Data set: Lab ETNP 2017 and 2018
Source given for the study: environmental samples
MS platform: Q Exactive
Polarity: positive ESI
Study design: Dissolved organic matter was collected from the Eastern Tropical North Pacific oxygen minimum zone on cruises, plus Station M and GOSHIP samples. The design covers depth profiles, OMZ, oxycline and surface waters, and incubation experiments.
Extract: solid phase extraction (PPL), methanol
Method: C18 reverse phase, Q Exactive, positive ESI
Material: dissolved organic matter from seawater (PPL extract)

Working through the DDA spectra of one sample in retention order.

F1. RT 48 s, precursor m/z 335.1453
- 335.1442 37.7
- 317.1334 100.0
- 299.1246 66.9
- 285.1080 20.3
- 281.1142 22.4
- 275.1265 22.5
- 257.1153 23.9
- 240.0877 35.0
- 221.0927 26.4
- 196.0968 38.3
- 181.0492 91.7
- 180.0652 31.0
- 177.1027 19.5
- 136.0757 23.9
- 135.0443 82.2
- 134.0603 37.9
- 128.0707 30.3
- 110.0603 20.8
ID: Likely formula C13H22N2O8 ([M+H]+, ion C13H23N2O8+).
Peaks: 110.0603: C6H8NO+; 128.0707: C6H10NO2+; 134.0603: C8H8NO+; 135.0443: C8H7O2+; 136.0757: C8H10NO+ (C5H13NO7 lost); 177.1027: C10H13N2O+ (C3H10O7 lost); 180.0652: C9H10NO3+ (C4H13NO5 lost); 181.0492: C9H9O4+ (C4H14N2O4 lost); 196.0968: C10H14NO3+ (C3H9NO5 lost); 221.0927: C11H13N2O3+ (C2H10O5 lost); 281.1142: C13H17N2O5+ (3 H2O lost); 285.1080: C12H17N2O6+ (CH6O2 lost); 299.1246: C13H19N2O6+ (2 H2O lost); 317.1334: C13H21N2O7+ (H2O lost); 335.1442: precursor
Chance of each structure for C13H22N2O8 [M+H]+: 5,7-Di-N-acetyl-legionaminic acid, CC(=O)NC(C(C)O)C1OC(O)(C(=O)O)CC(O)C1NC(C)=O, p=0.14; 5,7-diacetamido-4,6,8-trihydroxy-2-oxononanoic acid, CC(=O)NC(C(C)O)C(O)C(NC(C)=O)C(O)CC(=O)C(=O)O, p=0.08; none of these, p=0.78

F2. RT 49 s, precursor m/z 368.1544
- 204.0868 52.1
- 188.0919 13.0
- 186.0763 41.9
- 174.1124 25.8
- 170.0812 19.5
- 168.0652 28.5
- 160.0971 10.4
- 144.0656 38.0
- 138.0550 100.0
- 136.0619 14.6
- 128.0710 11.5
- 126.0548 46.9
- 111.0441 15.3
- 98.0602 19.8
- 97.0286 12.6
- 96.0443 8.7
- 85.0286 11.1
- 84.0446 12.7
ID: Likely formula C14H25NO10 ([M+H]+, ion C14H26NO10+).
Peaks: 84.0446: C4H6NO+; 85.0286: C4H5O2+; 96.0443: C5H6NO+; 97.0286: C5H5O2+; 98.0602: C5H8NO+; 111.0441: C6H7O2+; 126.0548: C6H8NO2+; 128.0710: C6H10NO2+; 138.0550: C7H8NO2+; 144.0656: C6H10NO3+; 160.0971: C7H14NO3+; 168.0652: C8H10NO3+; 170.0812: C8H12NO3+ (C6H14O7 lost); 174.1124: C8H16NO3+ (C6H10O7 lost); 186.0763: C8H12NO4+ (C6H14O6 lost); 188.0919: C8H14NO4+ (C6H12O6 lost); 204.0868: C8H14NO5+ (C6H12O5 lost)

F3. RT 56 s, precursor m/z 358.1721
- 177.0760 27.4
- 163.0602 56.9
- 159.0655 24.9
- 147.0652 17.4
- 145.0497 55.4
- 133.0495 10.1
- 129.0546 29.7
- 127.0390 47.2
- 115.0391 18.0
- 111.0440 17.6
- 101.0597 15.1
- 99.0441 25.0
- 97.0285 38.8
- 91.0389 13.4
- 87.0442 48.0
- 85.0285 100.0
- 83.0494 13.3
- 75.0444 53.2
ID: Likely formula C13H24O10 ([M+NH4]+, ion C13H28NO10+). Class: Organooxygen compounds.
Peaks: 75.0444: C3H7O2+; 83.0494: C5H7O+; 85.0285: C4H5O2+; 87.0442: C4H7O2+; 91.0389: C3H7O3+; 97.0285: C5H5O2+; 99.0441: C5H7O2+; 101.0597: C5H9O2+; 111.0440: C6H7O2+; 115.0391: C5H7O3+; 127.0390: C6H7O3+; 129.0546: C6H9O3+; 133.0495: C5H9O4+; 145.0497: C6H9O4+; 147.0652: C6H11O4+; 159.0655: C7H11O4+ (C6H17NO6 lost); 163.0602: C6H11O5+ (C7H17NO5 lost); 177.0760: C7H13O5+ (C6H15NO5 lost)

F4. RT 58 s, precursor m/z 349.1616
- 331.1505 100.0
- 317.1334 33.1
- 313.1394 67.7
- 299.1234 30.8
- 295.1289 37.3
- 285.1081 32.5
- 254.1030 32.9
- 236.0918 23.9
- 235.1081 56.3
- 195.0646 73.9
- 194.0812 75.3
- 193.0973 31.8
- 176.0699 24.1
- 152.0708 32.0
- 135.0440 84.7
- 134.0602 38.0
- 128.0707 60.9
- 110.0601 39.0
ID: Likely formula C14H24N2O8 ([M+H]+, ion C14H25N2O8+).
Peaks: 110.0601: C6H8NO+; 128.0707: C6H10NO2+; 134.0602: C8H8NO+; 135.0440: C8H7O2+; 152.0708: C8H10NO2+ (C6H15NO6 lost); 176.0699: C10H10NO2+ (C4H15NO6 lost); 235.1081: C12H15N2O3+ (C2H10O5 lost); 236.0918: C12H14NO4+ (C2H11NO4 lost); 254.1030: C12H16NO5+ (C2H9NO3 lost); 285.1081: C12H17N2O6+ (C2H8O2 lost); 295.1289: C14H19N2O5+ (3 H2O lost); 299.1234: C13H19N2O6+ (CH6O2 lost); 313.1394: C14H21N2O6+ (2 H2O lost); 317.1334: C13H21N2O7+ (CH4O lost); 331.1505: C14H23N2O7+ (H2O lost)

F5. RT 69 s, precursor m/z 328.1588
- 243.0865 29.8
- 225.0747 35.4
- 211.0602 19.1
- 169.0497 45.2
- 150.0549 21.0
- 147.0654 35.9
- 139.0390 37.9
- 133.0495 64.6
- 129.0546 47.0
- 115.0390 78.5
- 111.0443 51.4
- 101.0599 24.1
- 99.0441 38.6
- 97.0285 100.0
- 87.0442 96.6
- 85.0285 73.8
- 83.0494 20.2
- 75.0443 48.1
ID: The ion is C12H26NO9+. Class: Organooxygen compounds.
Peaks: 75.0443: C3H7O2+; 83.0494: C5H7O+; 85.0285: C4H5O2+; 87.0442: C4H7O2+; 97.0285: C5H5O2+; 99.0441: C5H7O2+; 101.0599: C5H9O2+; 111.0443: C6H7O2+; 115.0390: C5H7O3+; 129.0546: C6H9O3+ (C6H17NO6 lost); 133.0495: C5H9O4+ (C7H17NO5 lost); 139.0390: C7H7O3+ (C5H19NO6 lost); 147.0654: C6H11O4+ (C6H15NO5 lost); 150.0549: C8H8NO2+ (C4H18O7 lost); 169.0497: C8H9O4+ (C4H17NO5 lost); 211.0602: C10H11O5+ (C2H15NO4 lost); 243.0865: C11H15O6+ (CH11NO3 lost)

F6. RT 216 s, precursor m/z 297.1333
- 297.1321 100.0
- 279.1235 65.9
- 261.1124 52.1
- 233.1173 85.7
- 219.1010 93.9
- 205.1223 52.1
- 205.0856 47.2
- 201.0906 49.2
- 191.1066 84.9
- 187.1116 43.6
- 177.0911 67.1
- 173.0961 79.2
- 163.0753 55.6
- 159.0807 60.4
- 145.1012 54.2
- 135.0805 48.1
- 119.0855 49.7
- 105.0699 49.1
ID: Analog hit: Artemisitene | C=C1C(=O)OC2OC3(C)CCC4C(C)CCC1C24OO3 | [M+H]+ | delta +15.9949 | +O. (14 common, 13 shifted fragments) So [M+H]+ of C15H20O6. The formula is firmer than the structure.
Peaks: 105.0699: C8H9+ (C7H12O6 lost); 119.0855: C9H11+ (C6H10O6 lost); 135.0805: C9H11O+ (C6H10O5 lost); 145.1012: C11H13+ (C4H8O6 lost); 159.0807: C11H11O+ (C4H10O5 lost); 163.0753: C10H11O2+ (C5H10O4 lost); 173.0961: C12H13O+ (C3H8O5 lost); 177.0911: C11H13O2+ (C4H8O4 lost); 187.1116: C13H15O+ (C2H6O5 lost); 191.1066: C12H15O2+ (C3H6O4 lost); 201.0906: C13H13O2+ (C2H8O4 lost); 205.0856: C12H13O3+ (C3H8O3 lost); 205.1223: C13H17O2+ (C2H4O4 lost); 219.1010: C13H15O3+ (C2H6O3 lost); 233.1173: C14H17O3+ (CH2O2 + H2O lost); 261.1124: C15H17O4+ (2 H2O lost); 279.1235: C15H19O5+ (H2O lost); 297.1321: precursor

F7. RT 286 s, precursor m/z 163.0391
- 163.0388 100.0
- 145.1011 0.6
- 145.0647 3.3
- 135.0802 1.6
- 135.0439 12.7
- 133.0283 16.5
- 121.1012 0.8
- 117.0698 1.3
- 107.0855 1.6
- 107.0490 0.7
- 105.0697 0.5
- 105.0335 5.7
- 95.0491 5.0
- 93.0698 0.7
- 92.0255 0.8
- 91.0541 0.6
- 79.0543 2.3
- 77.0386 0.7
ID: The ion is C9H7O3+.
Peaks: 77.0386: C6H5+ (C3H2O3 lost); 79.0543: C6H7+ (C3O3 lost); 105.0335: C7H5O+ (C2H2O2 lost); 107.0490: C7H7O+ (C2O2 lost); 133.0283: C8H5O2+ (CH2O lost); 135.0439: C8H7O2+ (CO lost); 163.0388: precursor

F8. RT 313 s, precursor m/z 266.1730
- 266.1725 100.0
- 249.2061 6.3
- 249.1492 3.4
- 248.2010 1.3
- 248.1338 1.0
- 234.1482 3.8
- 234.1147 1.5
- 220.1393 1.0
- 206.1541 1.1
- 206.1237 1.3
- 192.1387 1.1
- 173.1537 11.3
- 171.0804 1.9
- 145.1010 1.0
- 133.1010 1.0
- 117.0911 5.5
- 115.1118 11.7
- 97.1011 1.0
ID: Likely formula C13H25NO3 ([M+Na]+, ion C13H25NNaO3+). Class: Fatty Acyls. Another ion of the same compound would help confirm this.
Peaks: 97.1011: C7H13+ (C6H12NNaO3 lost); 115.1118: C7H15O+ (C6H10NNaO2 lost); 117.0911: C6H13O2+ (C7H12NNaO lost); 133.1010: C10H13+ (C3H12NNaO3 lost); 145.1010: C11H13+ (C2H12NNaO3 lost); 173.1537: C10H21O2+ (C3H4NNaO lost); 192.1387: C12H18NO+ (CH7NaO2 lost); 206.1541: C13H20NO+ (H5NaO2 lost); 266.1725: precursor

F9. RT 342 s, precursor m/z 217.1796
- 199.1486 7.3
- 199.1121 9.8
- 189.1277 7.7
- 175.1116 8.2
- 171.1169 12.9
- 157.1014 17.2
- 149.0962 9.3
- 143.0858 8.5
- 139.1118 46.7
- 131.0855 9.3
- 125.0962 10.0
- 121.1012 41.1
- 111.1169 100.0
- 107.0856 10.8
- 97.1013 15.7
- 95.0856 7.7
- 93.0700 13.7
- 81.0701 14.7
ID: Likely formula C12H24O3 ([M+H]+, ion C12H25O3+).
Peaks: 81.0701: C6H9+ (C6H16O3 lost); 93.0700: C7H9+ (C5H16O3 lost); 95.0856: C7H11+ (C5H14O3 lost); 97.1013: C7H13+ (C5H12O3 lost); 107.0856: C8H11+ (C4H14O3 lost); 111.1169: C8H15+ (C4H10O3 lost); 121.1012: C9H13+ (C3H12O3 lost); 139.1118: C9H15O+ (C3H10O2 lost)

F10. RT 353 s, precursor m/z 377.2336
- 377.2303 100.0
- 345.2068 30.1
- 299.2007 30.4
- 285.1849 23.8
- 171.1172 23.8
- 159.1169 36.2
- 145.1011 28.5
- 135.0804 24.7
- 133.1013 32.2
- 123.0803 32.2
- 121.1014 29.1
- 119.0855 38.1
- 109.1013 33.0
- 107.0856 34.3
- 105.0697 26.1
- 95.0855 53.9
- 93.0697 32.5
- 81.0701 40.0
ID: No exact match. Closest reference: 5-[5-(acetyloxymethyl)-1,2,4a-trimethyl-7-oxo-3,4,8,8a-tetrahydro-2H-naphthalen-1-yl]-3-methylpentanoic acid, CC(=O)OCC1=CC(=O)CC2C1(C)CCC(C)C2(C)CCC(C)CC(=O)O ([M+H]+ 379.2479), shifted by -2.0157 (-H2). 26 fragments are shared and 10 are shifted. Formula C22H32O5, [M+H]+. Most simply two fewer hydrogens (one more ring or double bond), position undetermined. Treat the relationship as a lead only.
Peaks: 81.0701: C6H9+; 93.0697: C7H9+; 95.0855: C7H11+; 105.0697: C8H9+; 107.0856: C8H11+; 109.1013: C8H13+; 119.0855: C9H11+; 121.1014: C9H13+; 123.0803: C8H11O+; 133.1013: C10H13+; 135.0804: C9H11O+; 145.1011: C11H13+; 159.1169: C12H15+; 171.1172: C13H15+; 299.2007: C20H27O2+ (C2H6O3 lost); 377.2303: precursor

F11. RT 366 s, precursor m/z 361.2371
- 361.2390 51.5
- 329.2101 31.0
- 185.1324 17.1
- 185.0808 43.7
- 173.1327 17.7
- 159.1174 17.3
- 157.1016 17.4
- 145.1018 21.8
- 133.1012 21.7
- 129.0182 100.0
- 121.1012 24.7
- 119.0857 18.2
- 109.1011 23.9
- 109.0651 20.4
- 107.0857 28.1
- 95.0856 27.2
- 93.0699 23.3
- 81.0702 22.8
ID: The ion is C22H33O4+.
Peaks: 81.0702: C6H9+; 93.0699: C7H9+; 95.0856: C7H11+; 107.0857: C8H11+; 109.0651: C7H9O+; 109.1011: C8H13+; 119.0857: C9H11+; 121.1012: C9H13+; 129.0182: C5H5O4+; 133.1012: C10H13+; 145.1018: C11H13+; 157.1016: C12H13+; 159.1174: C12H15+; 173.1327: C13H17+ (C9H16O4 lost); 185.0808: C9H13O4+ (C13H20 lost); 185.1324: C14H17+ (C8H16O4 lost); 329.2101: C21H29O3+ (CH4O lost); 361.2390: precursor

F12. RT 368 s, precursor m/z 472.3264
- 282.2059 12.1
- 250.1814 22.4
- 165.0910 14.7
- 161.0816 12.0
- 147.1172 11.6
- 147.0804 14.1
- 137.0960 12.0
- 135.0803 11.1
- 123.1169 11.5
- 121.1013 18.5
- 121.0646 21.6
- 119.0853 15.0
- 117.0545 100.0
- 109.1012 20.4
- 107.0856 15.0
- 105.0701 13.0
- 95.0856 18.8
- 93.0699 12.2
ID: Likely formula C25H42O7 ([M+NH4]+, ion C25H46NO7+).
Peaks: 93.0699: C7H9+; 95.0856: C7H11+; 105.0701: C8H9+; 107.0856: C8H11+; 109.1012: C8H13+; 117.0545: C5H9O3+; 119.0853: C9H11+; 121.0646: C8H9O+; 121.1013: C9H13+; 123.1169: C9H15+; 135.0803: C9H11O+; 137.0960: C9H13O+; 147.0804: C10H11O+; 147.1172: C11H15+; 161.0816: C7H13O4+; 165.0910: C10H13O2+; 282.2059: C16H28NO3+ (C9H18O4 lost)

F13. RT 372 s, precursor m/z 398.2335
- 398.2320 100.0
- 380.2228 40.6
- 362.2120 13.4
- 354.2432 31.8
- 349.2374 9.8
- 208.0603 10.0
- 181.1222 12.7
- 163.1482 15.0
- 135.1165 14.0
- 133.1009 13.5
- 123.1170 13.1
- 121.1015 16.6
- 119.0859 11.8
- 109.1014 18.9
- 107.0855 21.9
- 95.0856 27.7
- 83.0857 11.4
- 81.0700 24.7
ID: The ion is C24H32NO4+.
Peaks: 81.0700: C6H9+; 83.0857: C6H11+; 95.0856: C7H11+; 107.0855: C8H11+; 109.1014: C8H13+; 119.0859: C9H11+; 121.1015: C9H13+; 123.1170: C9H15+; 133.1009: C10H13+; 135.1165: C10H15+; 163.1482: C12H19+; 181.1222: C11H17O2+; 208.0603: C10H10NO4+ (C14H22 lost); 354.2432: C23H32NO2+ (CO2 lost); 362.2120: C24H28NO2+ (2 H2O lost); 380.2228: C24H30NO3+ (H2O lost); 398.2320: precursor

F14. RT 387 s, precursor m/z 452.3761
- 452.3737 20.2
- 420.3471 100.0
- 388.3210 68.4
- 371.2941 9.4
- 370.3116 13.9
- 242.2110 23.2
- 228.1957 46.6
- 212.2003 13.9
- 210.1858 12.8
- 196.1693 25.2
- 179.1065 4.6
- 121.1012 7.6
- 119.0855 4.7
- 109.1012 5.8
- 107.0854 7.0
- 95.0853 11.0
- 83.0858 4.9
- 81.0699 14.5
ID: The ion is C27H50NO4+.
Peaks: 81.0699: C6H9+; 83.0858: C6H11+; 95.0853: C7H11+; 107.0854: C8H11+; 109.1012: C8H13+; 119.0855: C9H11+; 121.1012: C9H13+; 179.1065: C11H15O2+; 196.1693: C12H22NO+; 210.1858: C13H24NO+; 212.2003: C13H26NO+; 228.1957: C13H26NO2+; 242.2110: C14H28NO2+; 370.3116: C25H40NO+ (C2H10O3 lost); 371.2941: C25H39O2+ (C2H11NO2 lost); 388.3210: C25H42NO2+ (C2H8O2 lost); 420.3471: C26H46NO3+ (CH4O lost); 452.3737: precursor

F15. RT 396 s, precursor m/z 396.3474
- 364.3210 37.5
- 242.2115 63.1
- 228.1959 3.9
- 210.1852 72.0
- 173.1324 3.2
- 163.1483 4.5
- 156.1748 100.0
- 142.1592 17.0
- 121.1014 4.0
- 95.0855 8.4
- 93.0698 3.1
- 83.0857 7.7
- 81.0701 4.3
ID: The ion is C24H46NO3+.
Peaks: 81.0701: C6H9+; 83.0857: C6H11+; 95.0855: C7H11+; 142.1592: C9H20N+; 156.1748: C10H22N+; 163.1483: C12H19+; 210.1852: C13H24NO+ (C11H22O2 lost); 242.2115: C14H28NO2+ (C10H18O lost); 364.3210: C23H42NO2+ (CH4O lost)

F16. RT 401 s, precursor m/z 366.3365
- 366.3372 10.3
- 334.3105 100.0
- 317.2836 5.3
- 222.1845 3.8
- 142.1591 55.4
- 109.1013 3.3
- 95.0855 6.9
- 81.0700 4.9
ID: The ion is C23H44NO2+.
Peaks: 81.0700: C6H9+; 95.0855: C7H11+; 142.1591: C9H20N+; 317.2836: C22H37O+ (CH7NO lost); 334.3105: C22H40NO+ (CH4O lost); 366.3372: precursor
